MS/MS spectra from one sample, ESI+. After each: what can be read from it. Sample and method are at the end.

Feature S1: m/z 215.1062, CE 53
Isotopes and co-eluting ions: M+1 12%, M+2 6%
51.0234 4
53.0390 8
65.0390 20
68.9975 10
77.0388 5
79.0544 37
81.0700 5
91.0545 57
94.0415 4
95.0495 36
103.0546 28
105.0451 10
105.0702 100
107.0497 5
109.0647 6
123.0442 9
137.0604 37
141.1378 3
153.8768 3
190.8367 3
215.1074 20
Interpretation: Ion formula C14H15O2+; adduct and structure open. Likely class: Stilbenes. tR 1.7 min.
Fragment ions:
51.0234 = C4H3+
53.0390 = C4H5+
65.0390 = C5H5+
68.9975 = C3HO2+
77.0388 = C6H5+
79.0544 = C6H7+
81.0700 = C6H9+
91.0545 = C7H7+
95.0495 = C6H7O+
103.0546 = C8H7+
105.0702 = C8H9+
107.0497 = C7H7O+
109.0647 = C7H9O+
123.0442 = C7H7O2+
137.0604 = C8H9O2+
215.1074 = C14H15O2+ (precursor)

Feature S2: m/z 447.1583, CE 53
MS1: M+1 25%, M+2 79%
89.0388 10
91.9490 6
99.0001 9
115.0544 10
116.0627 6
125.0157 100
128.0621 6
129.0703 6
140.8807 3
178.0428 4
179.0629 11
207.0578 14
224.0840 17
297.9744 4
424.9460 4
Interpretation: Ion formula C24H29Cl2N2O2+; adduct and structure open. tR 2.2 min.
Fragment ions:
89.0388 = C7H5+
99.0001 = C5H4Cl+
115.0544 = C9H7+
125.0157 = C7H6Cl+
129.0703 = C10H9+
179.0629 = C11H12Cl+
207.0578 = C12H12ClO+
224.0840 = C12H15ClNO+
Chance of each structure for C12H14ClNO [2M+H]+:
Norketamine, NC1(c2ccccc2Cl)CCCCC1=O (30%)
not listed (70%)

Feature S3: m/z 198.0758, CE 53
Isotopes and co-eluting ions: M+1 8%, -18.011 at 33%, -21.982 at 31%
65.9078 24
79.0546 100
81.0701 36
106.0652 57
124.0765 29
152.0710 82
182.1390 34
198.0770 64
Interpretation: Ion formula C9H12NO4+; adduct and structure open. tR 2.5 min.
Fragment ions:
79.0546 = C6H7+
81.0701 = C6H9+
106.0652 = C7H8N+
124.0765 = C7H10NO+
152.0710 = C8H10NO2+
198.0770 = C9H12NO4+ (precursor)
Chance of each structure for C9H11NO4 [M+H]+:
dopa, NC(Cc1ccc(O)c(O)c1)C(=O)O (15%)
2-(4-hydroxy-3,5-dimethyl-6-oxo-1H-pyridin-2-yl)acetic acid, Cc1c(O)nc(CC(=O)O)c(C)c1O (5%)
not listed (80%)

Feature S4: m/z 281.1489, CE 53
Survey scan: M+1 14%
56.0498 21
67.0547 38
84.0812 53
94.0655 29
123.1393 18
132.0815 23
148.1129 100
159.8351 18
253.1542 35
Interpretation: Level 4: C14H20N2O4 | [M+H]+. tR 2.6 min.
Fragment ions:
56.0498 = C3H6N+
67.0547 = C5H7+
84.0812 = C5H10N+
94.0655 = C6H8N+
132.0815 = C9H10N+
148.1129 = C10H14N+

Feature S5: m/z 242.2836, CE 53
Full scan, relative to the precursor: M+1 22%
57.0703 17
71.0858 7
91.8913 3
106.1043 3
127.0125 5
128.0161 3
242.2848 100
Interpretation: Ion formula C16H36N+; adduct and structure open. Likely class: Organonitrogen compounds. tR 3.6 min.
Fragment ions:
57.0703 = C4H9+
71.0858 = C5H11+
242.2848 = C16H36N+ (precursor)

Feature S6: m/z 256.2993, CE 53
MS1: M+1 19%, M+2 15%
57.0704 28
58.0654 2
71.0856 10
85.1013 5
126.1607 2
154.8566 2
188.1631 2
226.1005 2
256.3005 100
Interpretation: Ion formula C17H38N+; adduct and structure open. Likely class: Organonitrogen compounds. tR 3.7 min.
Fragment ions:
57.0704 = C4H9+
58.0654 = C3H8N+
71.0856 = C5H11+
85.1013 = C6H13+
256.3005 = C17H38N+ (precursor)

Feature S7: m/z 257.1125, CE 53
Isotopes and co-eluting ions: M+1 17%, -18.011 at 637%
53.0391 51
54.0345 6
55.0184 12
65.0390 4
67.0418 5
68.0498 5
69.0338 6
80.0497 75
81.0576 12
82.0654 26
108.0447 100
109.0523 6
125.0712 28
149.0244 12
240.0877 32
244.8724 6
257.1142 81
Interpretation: Likely formula C11H16N2O5 ([M+H]+, ion C11H17N2O5+). tR 4.0 min.
Fragment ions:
53.0391 = C4H5+
54.0345 = C3H4N+
55.0184 = C3H3O+
65.0390 = C5H5+
68.0498 = C4H6N+
69.0338 = C4H5O+
80.0497 = C5H6N+
82.0654 = C5H8N+
108.0447 = C6H6NO+
125.0712 = C6H9N2O+
149.0244 = C8H5O3+
240.0877 = C11H14NO5+
257.1142 = C11H17N2O5+ (precursor)
Chance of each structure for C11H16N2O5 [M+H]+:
1-(beta-Ribofuranosyl)-1,4-dihydronicotinamide, NC(=O)C1=CN(C2OC(CO)C(O)C2O)C=CC1 (49%)
not listed (51%)

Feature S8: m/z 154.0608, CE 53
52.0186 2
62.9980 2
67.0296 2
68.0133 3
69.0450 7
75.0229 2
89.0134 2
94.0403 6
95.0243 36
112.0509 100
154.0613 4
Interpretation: Ion formula C6H8N3O2+; adduct and structure open. tR 4.0 min.
Fragment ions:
69.0450 = C3H5N2+
94.0403 = C4H4N3+
95.0243 = C4H3N2O+
112.0509 = C4H6N3O+
154.0613 = C6H8N3O2+ (precursor)

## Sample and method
Source: Rattus norvegicus
Mass spectrometer: Thermo Q Exactive Orbitrap
Study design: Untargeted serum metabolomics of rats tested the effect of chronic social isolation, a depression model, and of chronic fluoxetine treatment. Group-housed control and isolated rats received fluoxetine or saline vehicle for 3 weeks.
Sample: health: control (group housed); material: serum; time: 3 weeks treatment; treatment: vehicle (saline); group: Control
Study: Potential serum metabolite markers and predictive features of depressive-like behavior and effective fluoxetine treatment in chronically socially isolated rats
